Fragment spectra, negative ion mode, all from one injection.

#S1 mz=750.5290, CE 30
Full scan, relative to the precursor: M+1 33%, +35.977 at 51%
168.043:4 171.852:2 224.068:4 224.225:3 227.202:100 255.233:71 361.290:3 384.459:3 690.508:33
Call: phosphatidylcholine; PC 14:0_16:0; C38H76NO8P; [M+HCOO]-. RT 16.2 min.
Peaks: 227.202 C14H27O2- | 255.233 C16H31O2- | 690.508 C37H73NO8P-

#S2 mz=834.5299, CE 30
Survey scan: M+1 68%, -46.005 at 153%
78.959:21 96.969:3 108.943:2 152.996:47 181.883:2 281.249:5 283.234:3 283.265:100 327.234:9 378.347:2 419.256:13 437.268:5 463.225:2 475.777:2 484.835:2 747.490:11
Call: Ion formula C46H77NO10P-; adduct and structure open. Class: Glycerophospholipids. RT 16.3 min.
Peaks: 78.959 O3P- | 152.996 C3H6O5P- | 281.249 C18H33O2- | 283.265 C18H35O2- | 327.234 C22H31O2- | 419.256 C21H40O6P- | 437.268 C21H42O7P-

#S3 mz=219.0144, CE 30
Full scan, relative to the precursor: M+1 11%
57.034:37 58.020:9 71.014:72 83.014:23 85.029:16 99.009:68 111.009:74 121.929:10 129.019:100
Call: Ion formula C7H7O8-; adduct and structure open. RT 16.3 min.
Peaks: 57.034 C3H5O- | 71.014 C3H3O2- | 83.014 C4H3O2- | 85.029 C4H5O2- | 99.009 C4H3O3- | 111.009 C5H3O3- | 129.019 C5H5O4-

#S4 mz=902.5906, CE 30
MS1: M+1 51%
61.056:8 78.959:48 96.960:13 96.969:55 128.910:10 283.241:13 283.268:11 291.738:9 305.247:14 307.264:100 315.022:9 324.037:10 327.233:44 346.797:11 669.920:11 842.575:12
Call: Lipid: PC 20:2_22:6 (C50H84NO8P, [M+HCOO]-). Chain lengths come from the fragments; sn-positions and double-bond positions are open. RT 16.3 min.
Peaks: 78.959 O3P- | 96.969 H2O4P- | 307.264 C20H35O2- | 327.233 C22H31O2-

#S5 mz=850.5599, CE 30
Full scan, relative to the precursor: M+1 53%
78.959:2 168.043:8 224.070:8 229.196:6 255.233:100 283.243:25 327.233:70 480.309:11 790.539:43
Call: Head-group and chain ions give phosphatidylcholine: PC 16:0_22:6, C46H80NO8P, [M+HCOO]-. Double-bond positions are not determined. RT 16.3 min.
Peaks: 168.043 C4H11NO4P- | 224.070 C7H15NO5P- | 229.196 C17H25- | 255.233 C16H31O2- | 283.243 C21H31- | 327.233 C22H31O2- | 480.309 C23H47NO7P- | 790.539 C45H77NO8P-

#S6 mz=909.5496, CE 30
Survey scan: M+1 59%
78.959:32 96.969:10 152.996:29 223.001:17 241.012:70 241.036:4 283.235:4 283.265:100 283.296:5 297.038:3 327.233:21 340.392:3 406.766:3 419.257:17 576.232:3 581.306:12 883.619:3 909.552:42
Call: Level 3: PI 18:0_22:6 | C49H83O13P | [M-H]-. Chain lengths come from the fragments; sn-positions and double-bond positions are open. RT 16.4 min.
Peaks: 78.959 O3P- | 96.969 H2O4P- | 152.996 C3H6O5P- | 223.001 C6H8O7P- | 241.012 C6H10O8P- | 241.036 C10H9O7- | 327.233 C22H31O2- | 419.257 C21H40O6P- | 909.552 C49H82O13P- precursor

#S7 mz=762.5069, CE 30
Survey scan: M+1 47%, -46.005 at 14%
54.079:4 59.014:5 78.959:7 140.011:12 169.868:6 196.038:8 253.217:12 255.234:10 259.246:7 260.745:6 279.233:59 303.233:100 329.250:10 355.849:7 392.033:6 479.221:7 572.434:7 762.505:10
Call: [M-H]- of PE 18:2_20:4, C43H74NO8P (rule-based lipid annotation). Chain lengths come from the fragments; sn-positions and double-bond positions are open. RT 16.4 min.
Peaks: 59.014 C2H3O2- | 78.959 O3P- | 140.011 C2H7NO4P- | 196.038 C5H11NO5P- | 253.217 C16H29O2- | 279.233 C18H31O2- | 303.233 C20H31O2- | 479.221 C25H36O7P- | 762.505 C43H73NO8P- precursor

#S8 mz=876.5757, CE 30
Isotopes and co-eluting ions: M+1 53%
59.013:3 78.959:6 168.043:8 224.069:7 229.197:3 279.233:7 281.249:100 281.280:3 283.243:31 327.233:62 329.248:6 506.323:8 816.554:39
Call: Head-group and chain ions give phosphatidylcholine: PC 18:1_22:6, C48H82NO8P, [M+HCOO]-. RT 16.4 min.
Peaks: 78.959 O3P- | 168.043 C4H11NO4P- | 224.069 C7H15NO5P- | 279.233 C18H31O2- | 281.249 C18H33O2- | 283.243 C21H31- | 327.233 C22H31O2- | 329.248 C22H33O2- | 816.554 C47H79NO8P-

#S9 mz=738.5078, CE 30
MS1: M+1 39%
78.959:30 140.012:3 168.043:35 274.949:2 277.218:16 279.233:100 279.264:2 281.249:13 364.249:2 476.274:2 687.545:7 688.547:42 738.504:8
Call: Fragments are those of a phosphatidylethanolamine. Mass fits PE 18:2_18:2, C41H74NO8P, as [M-H]-. RT 16.4 min.
Peaks: 78.959 O3P- | 168.043 C4H11NO4P- | 277.218 C18H29O2- | 279.233 C18H31O2- | 281.249 C18H33O2- | 738.504 C41H73NO8P- precursor

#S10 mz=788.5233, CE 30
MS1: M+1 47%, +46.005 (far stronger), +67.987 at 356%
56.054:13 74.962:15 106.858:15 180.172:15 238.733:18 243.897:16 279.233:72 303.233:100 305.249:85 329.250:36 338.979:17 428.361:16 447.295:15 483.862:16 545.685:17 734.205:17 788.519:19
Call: Ion formula C45H75NO8P-; adduct and structure open. Another ion of the same compound would help confirm this. RT 16.4 min.
Peaks: 279.233 C18H31O2- | 303.233 C20H31O2- | 305.249 C20H33O2- | 788.519 C45H75NO8P- precursor

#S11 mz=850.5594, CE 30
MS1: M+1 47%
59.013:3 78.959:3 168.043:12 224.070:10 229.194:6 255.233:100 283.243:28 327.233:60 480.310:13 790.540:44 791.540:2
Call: phosphatidylcholine; PC 16:0_22:6; C46H80NO8P; [M+HCOO]-. RT 16.5 min.
Peaks: 168.043 C4H11NO4P- | 224.070 C7H15NO5P- | 255.233 C16H31O2- | 283.243 C21H31- | 327.233 C22H31O2- | 480.310 C23H47NO7P- | 790.540 C45H77NO8P-

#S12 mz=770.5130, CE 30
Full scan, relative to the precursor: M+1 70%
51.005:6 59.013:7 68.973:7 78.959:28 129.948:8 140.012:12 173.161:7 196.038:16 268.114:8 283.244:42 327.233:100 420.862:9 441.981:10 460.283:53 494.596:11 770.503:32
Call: Likely formula C45H74NO7P ([M-H]-, ion C45H73NO7P-). Class: Glycerophospholipids. RT 16.5 min.
Peaks: 59.013 C2H3O2- | 78.959 O3P- | 140.012 C2H7NO4P- | 196.038 C5H11NO5P- | 283.244 C21H31- | 327.233 C22H31O2- | 460.283 C23H43NO6P-

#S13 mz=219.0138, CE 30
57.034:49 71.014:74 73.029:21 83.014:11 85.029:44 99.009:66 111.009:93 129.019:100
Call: Ion formula C7H7O8-; adduct and structure open. RT 16.5 min.
Peaks: 57.034 C3H5O- | 71.014 C3H3O2- | 73.029 C3H5O2- | 83.014 C4H3O2- | 85.029 C4H5O2- | 99.009 C4H3O3- | 111.009 C5H3O3- | 129.019 C5H5O4-

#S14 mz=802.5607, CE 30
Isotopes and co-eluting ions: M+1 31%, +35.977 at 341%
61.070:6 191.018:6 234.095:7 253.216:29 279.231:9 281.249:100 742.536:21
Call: Head-group and chain ions give phosphatidylcholine: PC 16:1_18:1, C42H80NO8P, [M+HCOO]-. Chain lengths come from the fragments; sn-positions and double-bond positions are open. RT 16.5 min.
Peaks: 253.216 C16H29O2- | 281.249 C18H33O2-

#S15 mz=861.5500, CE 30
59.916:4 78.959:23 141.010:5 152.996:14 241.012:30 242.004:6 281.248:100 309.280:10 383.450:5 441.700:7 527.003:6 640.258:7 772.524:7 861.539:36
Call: Head-group and chain ions give phosphatidylinositol: PI 18:1_18:1, C45H83O13P, [M-H]-. Double-bond positions are not determined. RT 16.5 min.
Peaks: 78.959 O3P- | 152.996 C3H6O5P- | 241.012 C6H10O8P- | 281.248 C18H33O2- | 309.280 C20H37O2-

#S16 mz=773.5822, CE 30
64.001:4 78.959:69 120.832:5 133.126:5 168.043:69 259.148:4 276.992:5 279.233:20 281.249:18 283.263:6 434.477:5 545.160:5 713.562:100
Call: Fragments are those of a sphingomyelin. Mass fits SM 36:2;O2, C41H81N2O6P, as [M+HCOO]-. RT 16.6 min.
Peaks: 78.959 O3P- | 168.043 C4H11NO4P- | 259.148 C13H24O3P- | 279.233 C18H31O2- | 281.249 C18H33O2- | 283.263 C18H35O2-

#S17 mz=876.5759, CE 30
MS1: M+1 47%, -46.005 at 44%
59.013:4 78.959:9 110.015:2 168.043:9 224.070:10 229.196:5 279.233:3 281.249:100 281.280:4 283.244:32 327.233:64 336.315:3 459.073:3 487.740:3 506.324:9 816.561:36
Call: Ion formula C49H83NO10P-; adduct and structure open. Class: Glycerophospholipids. RT 16.6 min.
Peaks: 78.959 O3P- | 168.043 C4H11NO4P- | 224.070 C7H15NO5P- | 229.196 C17H25- | 281.249 C18H33O2- | 283.244 C21H31- | 327.233 C22H31O2- | 506.324 C25H49NO7P-

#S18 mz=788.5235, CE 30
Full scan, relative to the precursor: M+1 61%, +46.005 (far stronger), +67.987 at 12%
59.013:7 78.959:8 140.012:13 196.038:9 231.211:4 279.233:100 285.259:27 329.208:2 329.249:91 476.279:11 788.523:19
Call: Lipid: PE 18:2_22:5 (C45H76NO8P, [M-H]-). Double-bond positions are not determined. RT 16.6 min.
Peaks: 59.013 C2H3O2- | 78.959 O3P- | 140.012 C2H7NO4P- | 196.038 C5H11NO5P- | 231.211 C17H27- | 279.233 C18H31O2- | 285.259 C21H33- | 329.249 C22H33O2- | 476.279 C23H43NO7P- | 788.523 C45H75NO8P- precursor

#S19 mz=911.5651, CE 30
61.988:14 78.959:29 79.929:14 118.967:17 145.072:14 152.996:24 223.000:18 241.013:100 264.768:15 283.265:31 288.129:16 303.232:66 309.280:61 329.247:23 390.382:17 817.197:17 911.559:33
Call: Ion formula C49H84O13P-; adduct and structure open. Class: Glycerophospholipids. RT 16.6 min.
Peaks: 78.959 O3P- | 152.996 C3H6O5P- | 223.000 C6H8O7P- | 283.265 C18H35O2- | 303.232 C20H31O2- | 309.280 C20H37O2- | 911.559 C49H84O13P- precursor

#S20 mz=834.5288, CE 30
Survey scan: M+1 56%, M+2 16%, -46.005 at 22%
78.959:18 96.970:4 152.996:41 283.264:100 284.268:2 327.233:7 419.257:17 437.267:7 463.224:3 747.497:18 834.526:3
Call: [M-H]- of PS 18:0_22:6, C46H78NO10P (rule-based lipid annotation). Double-bond positions are not determined. RT 16.7 min.
Peaks: 78.959 O3P- | 152.996 C3H6O5P- | 283.264 C18H35O2- | 327.233 C22H31O2- | 419.257 C21H40O6P- | 437.267 C21H42O7P- | 747.497 C43H72O8P- | 834.526 C46H77NO10P- precursor

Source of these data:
Instrument: Thermo Q Exactive Orbitrap
Preparation in this study: Heart tissue (15 mg) extracted with 90% isopropanol, dried, reconstituted in acetonitrile/isopropanol/water with Splash Lipidomix standards. C18 reversed-phase UHPLC, Q Exactive Orbitrap, data-dependent MS/MS, positive and negative mode in separate runs.
Sample: run type: pooled QC; method: negative mode; genotype: WT; chromatography: Reversed phase; Imtakt Cadenza CD-C18 (150 x 2.1mm, 3um); treatment: High Fat Diet
Dataset: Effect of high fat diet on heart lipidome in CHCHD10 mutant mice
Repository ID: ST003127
